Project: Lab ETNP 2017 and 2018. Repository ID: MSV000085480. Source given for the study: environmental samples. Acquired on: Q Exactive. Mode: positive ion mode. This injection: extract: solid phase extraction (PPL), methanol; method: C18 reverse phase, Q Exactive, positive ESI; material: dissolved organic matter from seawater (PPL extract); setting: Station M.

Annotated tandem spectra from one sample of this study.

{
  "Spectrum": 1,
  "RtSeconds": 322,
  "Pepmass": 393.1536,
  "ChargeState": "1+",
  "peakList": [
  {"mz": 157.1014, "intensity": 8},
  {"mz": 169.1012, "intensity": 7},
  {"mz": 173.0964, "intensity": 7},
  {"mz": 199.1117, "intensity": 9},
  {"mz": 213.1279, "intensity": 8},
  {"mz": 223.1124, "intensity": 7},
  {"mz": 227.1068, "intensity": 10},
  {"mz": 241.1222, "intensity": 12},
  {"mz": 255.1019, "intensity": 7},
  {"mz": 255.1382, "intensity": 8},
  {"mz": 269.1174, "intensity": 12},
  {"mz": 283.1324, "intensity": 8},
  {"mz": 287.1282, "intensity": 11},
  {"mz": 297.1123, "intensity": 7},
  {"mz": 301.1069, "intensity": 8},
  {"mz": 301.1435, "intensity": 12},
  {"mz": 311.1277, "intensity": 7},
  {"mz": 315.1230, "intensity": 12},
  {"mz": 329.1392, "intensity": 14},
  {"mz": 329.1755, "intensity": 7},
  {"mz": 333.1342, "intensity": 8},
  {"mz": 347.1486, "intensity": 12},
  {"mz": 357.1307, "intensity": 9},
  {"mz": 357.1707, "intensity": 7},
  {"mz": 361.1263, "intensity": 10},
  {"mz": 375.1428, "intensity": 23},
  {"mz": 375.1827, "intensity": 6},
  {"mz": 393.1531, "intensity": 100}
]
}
Fragment formulas: 375.1428 C20H23O7+, 329.1392 C19H21O5+. Ion C20H25O8+, likely [M+H]+ of C20H24O8; structure open.

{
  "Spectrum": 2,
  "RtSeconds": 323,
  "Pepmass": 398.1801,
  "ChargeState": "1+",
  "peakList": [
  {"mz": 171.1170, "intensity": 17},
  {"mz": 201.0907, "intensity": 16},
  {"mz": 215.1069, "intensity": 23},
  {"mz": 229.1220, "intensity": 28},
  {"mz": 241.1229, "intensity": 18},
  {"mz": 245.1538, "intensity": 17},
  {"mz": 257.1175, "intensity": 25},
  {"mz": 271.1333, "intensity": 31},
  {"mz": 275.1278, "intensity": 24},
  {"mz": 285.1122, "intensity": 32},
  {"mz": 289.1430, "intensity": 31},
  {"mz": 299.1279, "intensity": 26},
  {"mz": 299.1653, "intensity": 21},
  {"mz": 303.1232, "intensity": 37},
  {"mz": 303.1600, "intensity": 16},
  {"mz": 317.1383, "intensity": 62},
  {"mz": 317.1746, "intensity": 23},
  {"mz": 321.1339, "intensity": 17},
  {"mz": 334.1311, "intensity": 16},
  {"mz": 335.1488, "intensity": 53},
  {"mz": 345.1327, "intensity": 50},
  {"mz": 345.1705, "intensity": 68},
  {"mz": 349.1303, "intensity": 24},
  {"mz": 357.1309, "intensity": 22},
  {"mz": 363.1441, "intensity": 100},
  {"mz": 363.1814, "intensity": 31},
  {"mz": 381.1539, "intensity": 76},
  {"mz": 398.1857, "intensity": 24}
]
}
Peaks explained: 381.1539 C19H25O8+, 363.1441 C19H23O7+. Ion C19H28NO8+, likely [M+NH4]+ of C19H24O8; structure open.

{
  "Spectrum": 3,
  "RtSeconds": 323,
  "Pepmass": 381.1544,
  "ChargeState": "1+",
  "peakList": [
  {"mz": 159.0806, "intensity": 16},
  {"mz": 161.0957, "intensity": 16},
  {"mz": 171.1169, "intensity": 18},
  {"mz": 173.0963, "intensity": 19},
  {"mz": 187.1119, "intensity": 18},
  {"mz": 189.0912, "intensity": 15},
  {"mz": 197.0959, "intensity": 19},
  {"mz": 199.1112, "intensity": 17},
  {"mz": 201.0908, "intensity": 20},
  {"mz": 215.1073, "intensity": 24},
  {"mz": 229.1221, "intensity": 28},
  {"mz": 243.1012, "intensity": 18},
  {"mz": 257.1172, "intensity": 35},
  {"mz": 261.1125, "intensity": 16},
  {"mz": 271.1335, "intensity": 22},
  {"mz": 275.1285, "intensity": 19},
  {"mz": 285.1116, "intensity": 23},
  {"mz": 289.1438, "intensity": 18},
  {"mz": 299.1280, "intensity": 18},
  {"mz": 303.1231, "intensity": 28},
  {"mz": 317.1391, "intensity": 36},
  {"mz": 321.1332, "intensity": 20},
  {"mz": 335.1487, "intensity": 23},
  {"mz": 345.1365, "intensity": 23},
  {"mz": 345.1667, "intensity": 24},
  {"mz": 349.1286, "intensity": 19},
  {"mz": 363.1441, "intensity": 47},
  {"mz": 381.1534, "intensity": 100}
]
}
Main product ions: 363.1441 C19H23O7+, 317.1391 C18H21O5+, 257.1172 C16H17O3+. Composition C19H25O8+; not identified further.

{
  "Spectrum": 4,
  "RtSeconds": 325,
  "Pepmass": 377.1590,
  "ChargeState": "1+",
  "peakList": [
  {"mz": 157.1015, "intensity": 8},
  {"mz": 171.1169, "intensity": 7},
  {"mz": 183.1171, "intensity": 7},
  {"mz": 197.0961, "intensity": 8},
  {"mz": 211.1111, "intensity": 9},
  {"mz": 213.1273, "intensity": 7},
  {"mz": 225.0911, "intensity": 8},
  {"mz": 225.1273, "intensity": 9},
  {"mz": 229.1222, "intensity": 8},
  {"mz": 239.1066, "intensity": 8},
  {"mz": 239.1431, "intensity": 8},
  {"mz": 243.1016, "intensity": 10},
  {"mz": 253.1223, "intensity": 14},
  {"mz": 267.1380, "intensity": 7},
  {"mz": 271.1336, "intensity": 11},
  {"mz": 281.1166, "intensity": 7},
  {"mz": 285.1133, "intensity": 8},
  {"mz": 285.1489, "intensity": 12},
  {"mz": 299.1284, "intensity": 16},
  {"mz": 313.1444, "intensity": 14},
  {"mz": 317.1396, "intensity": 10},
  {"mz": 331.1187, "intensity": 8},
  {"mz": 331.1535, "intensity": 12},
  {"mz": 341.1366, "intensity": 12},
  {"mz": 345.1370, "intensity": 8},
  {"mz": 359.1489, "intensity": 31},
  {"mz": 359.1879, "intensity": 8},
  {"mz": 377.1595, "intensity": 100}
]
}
Main product ions: 359.1489 C20H23O6+, 313.1444 C19H21O4+, 299.1284 C18H19O4+. Ion formula probably C20H25O7+.

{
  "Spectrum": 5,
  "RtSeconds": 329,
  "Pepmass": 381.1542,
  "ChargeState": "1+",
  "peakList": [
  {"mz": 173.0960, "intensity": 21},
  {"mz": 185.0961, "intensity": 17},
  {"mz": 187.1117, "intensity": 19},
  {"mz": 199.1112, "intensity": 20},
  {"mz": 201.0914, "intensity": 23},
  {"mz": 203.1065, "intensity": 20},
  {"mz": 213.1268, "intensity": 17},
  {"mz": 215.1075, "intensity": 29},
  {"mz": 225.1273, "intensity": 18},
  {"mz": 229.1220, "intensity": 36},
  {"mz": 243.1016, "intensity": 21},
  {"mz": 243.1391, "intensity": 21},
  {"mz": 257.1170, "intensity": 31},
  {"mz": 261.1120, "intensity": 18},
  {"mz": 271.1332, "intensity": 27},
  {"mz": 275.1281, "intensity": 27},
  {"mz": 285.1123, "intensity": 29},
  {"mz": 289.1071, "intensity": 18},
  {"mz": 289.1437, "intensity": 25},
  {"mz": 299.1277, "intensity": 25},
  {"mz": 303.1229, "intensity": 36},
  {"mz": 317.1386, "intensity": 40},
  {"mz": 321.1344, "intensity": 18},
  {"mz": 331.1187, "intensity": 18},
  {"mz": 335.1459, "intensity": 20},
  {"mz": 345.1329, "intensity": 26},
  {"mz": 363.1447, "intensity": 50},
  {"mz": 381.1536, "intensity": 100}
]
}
Assigned ions: 363.1447 C19H23O7+, 317.1386 C18H21O5+, 229.1220 C15H17O2+. Ion C19H25O8+, likely [M+H]+ of C19H24O8; structure open.
